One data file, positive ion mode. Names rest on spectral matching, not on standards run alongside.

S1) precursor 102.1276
mz 58.065 | h 100 | id C3H8N+ loss of C3H8 / mz 102.128 | h 87 | id C6H16N+ precursor / mz 46.065 | h 66 | id C2H8N+ loss of C4H8 / mz 56.049 | h 65 / mz 44.051 | h 52 / mz 60.081 | h 44 | id C3H10N+ loss of C3H6 / mz 43.054 | h 43 | id C3H7+ loss of C3H9N / mz 72.081 | h 37 | id C4H10N+ loss of C2H6 / mz 74.094 | h 19 / mz 41.038 | h 11 | id C3H5+ loss of C3H11N
-> C6H16N+; most likely C6H15N as [M+H]+. No structure assigned. Class: Organonitrogen compounds. It comes off at 43.4 min.
Possible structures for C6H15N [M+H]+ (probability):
hexylamine, CCCCCCN 0.15
Dipropylamine, CCCNCCC 0.04
something else 0.81

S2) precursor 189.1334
mz 84.081 | h 100 | id C5H10N+ loss of C2H7N3O2 / mz 144.112 | h 60 | id C6H14N3O+ loss of CH3NO / mz 102.056 | h 16 / mz 126.101 | h 13 / mz 189.132 | h 11 / mz 86.096 | h 10 | id C5H12N+ loss of C2H5N3O2 / mz 102.092 | h 10 / mz 60.055 | h 9 / mz 130.086 | h 9 | id C6H12NO2+ loss of CH5N3 / mz 111.089 | h 9
-> Neutral formula C7H16N4O2 ([M+H]+); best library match Homoarginine, SMILES C(=N)(N)NCCCCC(N)C(=O)O. It comes off at 43.6 min.

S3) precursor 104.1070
mz 72.081 | h 100 | id C4H10N+ loss of CH4O / mz 45.058 | h 26 / mz 104.107 | h 25 | id C5H14NO+ precursor / mz 58.063 | h 18 / mz 77.013 | h 17 / mz 60.078 | h 6
-> Composition C5H14NO+; not identified further. It comes off at 43.9 min.

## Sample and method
Sample origin: Homo sapiens
Mass spectrometer: 6545 Q-TOF LC/MS
Study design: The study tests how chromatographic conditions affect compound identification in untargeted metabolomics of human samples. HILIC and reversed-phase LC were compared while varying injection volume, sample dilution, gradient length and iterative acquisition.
Sample metadata: dose: 2 uL injection
Study: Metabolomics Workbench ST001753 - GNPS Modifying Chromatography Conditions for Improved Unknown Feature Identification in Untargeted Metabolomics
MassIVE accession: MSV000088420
